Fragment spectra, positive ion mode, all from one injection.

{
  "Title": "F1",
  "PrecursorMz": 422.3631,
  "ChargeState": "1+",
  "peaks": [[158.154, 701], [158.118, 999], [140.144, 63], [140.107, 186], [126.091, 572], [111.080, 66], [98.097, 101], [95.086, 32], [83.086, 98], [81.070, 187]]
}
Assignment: Likely formula C26H47NO3 ([M+H]+, ion C26H48NO3+). Confidence 0.78. Elutes at 707 s.
Peak formulas, by exact mass: 158.154 C9H20NO+; 158.118 C8H16NO2+; 140.144 C9H18N+; 140.107 C8H14NO+; 126.091 C7H12NO+; 111.080 C7H11O+; 98.097 C6H12N+; 83.086 C6H11+; 81.070 C6H9+

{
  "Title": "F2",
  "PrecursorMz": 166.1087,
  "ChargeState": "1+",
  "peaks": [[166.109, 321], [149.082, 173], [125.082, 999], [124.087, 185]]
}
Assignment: The ion is C7H12N5+. Confidence 1.00. Elutes at 704 s.
Peak formulas, by exact mass: 166.109 C7H12N5+ precursor; 149.082 C7H9N4+ (loss of NH3); 125.082 C5H9N4+ (loss of C2H3N); 124.087 C6H10N3+ (loss of CH2N2)

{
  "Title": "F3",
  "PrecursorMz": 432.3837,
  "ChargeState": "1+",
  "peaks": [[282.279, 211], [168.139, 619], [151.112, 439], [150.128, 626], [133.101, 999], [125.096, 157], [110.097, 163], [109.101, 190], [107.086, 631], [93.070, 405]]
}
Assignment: The ion is C28H50NO2+. Confidence 1.00. Elutes at 703 s.
Peak formulas, by exact mass: 282.279 C18H36NO+; 168.139 C10H18NO+; 151.112 C10H15O+; 150.128 C10H16N+; 133.101 C10H13+; 125.096 C8H13O+; 110.097 C7H12N+; 109.101 C8H13+; 107.086 C8H11+; 93.070 C7H9+

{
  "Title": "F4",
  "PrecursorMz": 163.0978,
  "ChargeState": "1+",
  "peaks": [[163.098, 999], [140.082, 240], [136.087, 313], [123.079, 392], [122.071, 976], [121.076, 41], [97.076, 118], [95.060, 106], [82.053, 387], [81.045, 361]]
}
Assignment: The ion is C8H11N4+. Confidence 1.00. Elutes at 703 s.
Peak formulas, by exact mass: 163.098 C8H11N4+ precursor; 136.087 C7H10N3+ (loss of HCN); 123.079 C6H9N3+•; 122.071 C6H8N3+ (loss of C2H3N); 121.076 C7H9N2+ (loss of CH2N2); 97.076 C5H9N2+ (loss of C3H2N2); 95.060 C5H7N2+ (loss of C3H4N2); 81.045 C4H5N2+ (loss of C4H6N2)

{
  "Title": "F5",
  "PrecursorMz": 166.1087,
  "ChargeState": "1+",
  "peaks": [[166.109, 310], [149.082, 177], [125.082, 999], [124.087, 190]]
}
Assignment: The ion is C7H12N5+. Confidence 1.00. Elutes at 710 s.
Peak formulas, by exact mass: 166.109 C7H12N5+ precursor; 149.082 C7H9N4+ (loss of NH3); 125.082 C5H9N4+ (loss of C2H3N); 124.087 C6H10N3+ (loss of CH2N2)

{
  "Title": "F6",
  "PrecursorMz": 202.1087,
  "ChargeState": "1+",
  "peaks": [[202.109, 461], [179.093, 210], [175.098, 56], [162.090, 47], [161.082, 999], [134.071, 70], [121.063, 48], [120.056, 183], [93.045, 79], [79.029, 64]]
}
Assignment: The ion is C10H12N5+. Confidence 0.99. Elutes at 705 s.
Peak formulas, by exact mass: 202.109 C10H12N5+ precursor; 175.098 C9H11N4+ (loss of HCN); 161.082 C8H9N4+ (loss of C2H3N); 134.071 C7H8N3+ (loss of C3H4N2); 120.056 C6H6N3+ (loss of C4H6N2); 93.045 C5H5N2+; 79.029 C4H3N2+

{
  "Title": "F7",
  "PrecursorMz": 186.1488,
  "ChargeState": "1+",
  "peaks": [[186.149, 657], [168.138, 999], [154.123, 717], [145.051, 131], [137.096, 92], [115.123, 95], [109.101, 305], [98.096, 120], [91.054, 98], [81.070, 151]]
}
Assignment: The ion is C10H20NO2+. Confidence 1.00. Elutes at 702 s.
Peak formulas, by exact mass: 186.149 C10H20NO2+ precursor; 168.138 C10H18NO+ (loss of H2O); 154.123 C9H16NO+ (loss of CH4O); 137.096 C9H13O+ (loss of CH7NO); 109.101 C8H13+ (loss of C2H7NO2); 98.096 C6H12N+ (loss of C4H8O2); 91.054 C7H7+ (loss of C3H13NO2); 81.070 C6H9+

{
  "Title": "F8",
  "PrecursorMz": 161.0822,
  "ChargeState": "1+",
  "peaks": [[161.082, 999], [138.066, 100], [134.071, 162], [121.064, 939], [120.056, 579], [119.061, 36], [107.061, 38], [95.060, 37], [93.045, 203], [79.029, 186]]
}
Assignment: The ion is C8H9N4+. Confidence 1.00. Elutes at 707 s.
Peak formulas, by exact mass: 161.082 C8H9N4+ precursor; 134.071 C7H8N3+ (loss of HCN); 121.064 C6H7N3+•; 120.056 C6H6N3+ (loss of C2H3N); 107.061 C6H7N2+ (loss of C2H2N2); 93.045 C5H5N2+ (loss of C3H4N2); 79.029 C4H3N2+ (loss of C4H6N2)

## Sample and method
Source given for the study: environmental samples
Instrument: Q Exactive
Study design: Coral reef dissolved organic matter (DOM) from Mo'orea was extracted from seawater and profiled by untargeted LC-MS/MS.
Material: seawater DOM (PPL extract)
Setting: coral reef, Mo'orea
Method: Q Exactive LC-MS/MS, PPL extract
Study: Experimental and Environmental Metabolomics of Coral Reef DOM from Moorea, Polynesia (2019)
